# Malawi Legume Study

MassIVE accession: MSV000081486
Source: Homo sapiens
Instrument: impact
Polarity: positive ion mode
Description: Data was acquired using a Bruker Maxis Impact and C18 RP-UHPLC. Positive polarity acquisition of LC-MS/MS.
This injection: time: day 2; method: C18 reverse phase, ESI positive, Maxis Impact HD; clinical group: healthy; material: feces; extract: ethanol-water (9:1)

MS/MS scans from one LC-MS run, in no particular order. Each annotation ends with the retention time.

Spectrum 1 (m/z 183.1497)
85.065  7% (C5H9O+ loss of C5H10N2)
156.138  100% (C9H18NO+ loss of HCN)
157.143  12%
183.149  53% (C10H19N2O+ precursor)
-> Likely formula C10H18N2O ([M+H]+, ion C10H19N2O+). tR 180 s.

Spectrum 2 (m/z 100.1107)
83.085  46% (C6H11+ loss of NH3)
88.008  31%
100.111  100% (C6H14N+ precursor)
-> The ion is C6H14N+. tR 524 s.

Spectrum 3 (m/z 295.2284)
79.051  11%
84.091  7%
93.070  17% (C7H9+)
95.086  18% (C7H11+)
97.098  11%
99.081  20% (C6H11O+)
109.104  8%
113.098  8% (C7H13O+)
121.100  14% (C9H13+)
122.103  8%
123.085  9%
125.095  9% (C8H13O+)
135.120  19%
137.101  9%
139.111  14% (C9H15O+)
149.132  10% (C11H17+)
151.109  9%
179.105  13%
179.146  40% (C12H19O+)
180.151  8%
189.111  29%
193.122  10% (C12H17O2+)
207.057  11%
235.167  15%
249.230  9%
277.216  100% (C18H29O2+ loss of H2O)
278.226  18%
295.225  16% (C18H31O3+ precursor)
-> The ion is C18H31O3+. tR 353 s.

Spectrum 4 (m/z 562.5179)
109.105  4%
135.117  7% (C10H15+)
184.893  7%
190.021  5%
226.953  17%
233.033  6%
252.273  8%
264.269  100% (C18H34N+)
265.274  17%
281.294  6%
282.277  11%
283.253  9%
283.281  7%
310.315  9% (C20H40NO+)
311.297  10% (C20H39O2+)
515.325  4%
526.494  6%
527.503  7%
544.400  4%
544.510  70% (C36H66NO2+ loss of H2O)
545.512  35%
546.519  12%
559.302  4%
559.380  27%
559.517  32%
560.386  14%
560.438  6%
560.519  18%
-> Likely formula C36H67NO3 ([M+H]+, ion C36H68NO3+). Likely class: Sphingolipids. tR 561 s.

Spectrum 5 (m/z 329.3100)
83.087  11% (C6H11+)
85.102  4%
93.070  6% (C7H9+)
95.087  9% (C7H11+)
97.066  5% (C6H9O+)
97.102  24% (C7H13+)
107.087  7% (C8H11+)
109.103  5% (C8H13+)
111.083  4% (C7H11O+)
111.119  6% (C8H15+)
121.102  16% (C9H13+)
125.099  5%
125.135  3%
135.119  19% (C10H15+)
137.136  4%
143.108  6% (C8H15O2+)
149.134  12% (C11H17+)
151.151  4% (C11H19+)
153.129  4%
163.150  7% (C12H19+)
165.167  4%
177.167  6% (C13H21+)
247.245  42% (C18H31+ loss of C2H10O3)
248.250  7%
265.257  71%
266.261  12%
311.299  100% (C20H39O2+ loss of H2O)
312.303  22%
-> Likely formula C20H40O3 ([M+H]+, ion C20H41O3+). Likely class: Fatty Acyls. tR 449 s.
Ranked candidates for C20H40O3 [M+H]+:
- ethyl 12-hydroxyoctadecanoate, CCCCCCC(O)CCCCCCCCCCC(=O)OCC (0.09)
- ethyl 10-hydroxyoctadecanoate, CCCCCCCCC(O)CCCCCCCCC(=O)OCC (0.07)
- ethyl 9-hydroxyoctadecanoate, CCCCCCCCCC(O)CCCCCCCC(=O)OCC (0.06)
- other (0.78)

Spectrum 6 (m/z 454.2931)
95.085  7% (C7H11+)
97.103  7% (C7H13+)
113.039  9% (C9H5+)
140.069  13%
158.026  7%
183.078  6% (C6H16O4P+)
184.999  7% (C7H6O4P+)
205.162  6% (C14H21O+)
216.062  7% (C5H15NO6P+)
221.117  6% (C13H17O3+)
229.140  7%
231.029  6%
240.254  9%
282.297  9%
311.271  6%
313.277  100% (C19H37O3+)
314.274  23%
315.287  15%
353.204  10%
369.170  6%
371.196  7%
395.212  6%
399.026  11%
406.321  6%
436.284  8% (C21H43NO6P+ loss of H2O)
443.194  6%
452.244  6%
454.293  20% (C21H45NO7P+ precursor)
-> The ion is C21H45NO7P+. Likely class: Glycerophospholipids. tR 347 s.

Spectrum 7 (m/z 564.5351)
97.102  3%
152.966  4%
158.964  9%
226.950  4%
252.271  10% (C17H34N+)
264.268  93% (C18H34N+)
265.272  17%
280.263  4%
282.279  15% (C18H36NO+)
283.282  3%
309.321  4%
310.309  3%
362.932  7%
430.912  6%
515.310  5%
516.332  3%
516.514  3%
528.519  10% (C36H66NO+ loss of 2 H2O)
546.525  100% (C36H68NO2+ loss of H2O)
547.530  19%
548.530  14%
549.534  3%
561.326  29%
561.423  3%
561.504  43%
562.326  20%
562.392  4%
562.507  9%
-> Likely formula C36H69NO3 ([M+H]+, ion C36H70NO3+). Likely class: Sphingolipids. tR 587 s.

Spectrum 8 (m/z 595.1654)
295.058  44%
307.062  17% (C18H11O5+)
321.078  9% (C19H13O5+)
325.072  57% (C18H13O6+)
337.072  44% (C19H13O6+)
349.075  23% (C13H17O11+)
351.088  13% (C20H15O6+)
355.079  22% (C19H15O7+)
379.080  42%
380.079  9%
391.082  12%
403.081  13%
409.093  26%
421.089  21%
427.103  17% (C22H19O9+)
439.100  17%
457.111  71% (C23H21O10+)
458.113  20%
475.122  32% (C23H23O11+)
476.132  9%
481.115  16% (C25H21O10+)
499.124  14% (C25H23O11+ loss of C2H8O4)
511.117  12%
541.135  18% (C27H25O12+ loss of 3 H2O)
559.145  22% (C27H27O13+ loss of 2 H2O)
577.155  95% (C27H29O14+ loss of H2O)
578.160  29%
595.165  100% (C27H31O15+ precursor)
-> The ion is C27H31O15+. tR 140 s.

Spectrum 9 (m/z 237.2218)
81.073  10%
83.086  9% (C6H11+)
85.106  9%
95.085  8% (C7H11+)
97.098  13%
98.069  4%
111.080  6% (C7H11O+)
112.121  5%
121.101  16% (C9H13+)
123.117  7% (C9H15+)
124.119  4%
135.117  33% (C10H15+)
136.120  4%
137.133  18% (C10H17+)
139.111  5% (C9H15O+ loss of C7H14)
149.113  5%
149.133  19% (C11H17+ loss of C5H12O)
151.151  10%
163.148  13% (C12H19+ loss of C4H10O)
177.030  5%
177.163  6% (C13H21+ loss of C3H8O)
189.872  4%
219.212  35% (C16H27+ loss of H2O)
220.214  8%
221.141  6%
221.221  3%
231.087  6%
237.223  100% (C16H29O+ precursor)
-> The ion is C16H29O+. tR 340 s.
Ranked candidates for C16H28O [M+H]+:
- Ambroxide, CC1(C)CCCC2(C)C1CCC1(C)OCCC12 (0.11)
- other (0.89)

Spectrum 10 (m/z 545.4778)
95.087  4% (C7H11+)
97.107  3%
107.087  3%
116.076  3%
123.115  2%
125.093  2%
127.150  3%
129.093  7% (C7H13O2+)
136.114  2%
149.130  8%
153.129  5% (C10H17O+)
157.125  4%
161.028  2%
167.142  3%
171.137  3%
219.211  8% (C16H27+)
227.060  3%
237.121  2%
237.221  20% (C16H29O+)
238.203  3%
255.232  100% (C16H31O2+)
256.236  24%
337.100  3%
357.715  3%
403.305  2%
407.250  4%
423.190  3%
543.344  6%
-> The ion is C32H65O6+. tR 340 s.
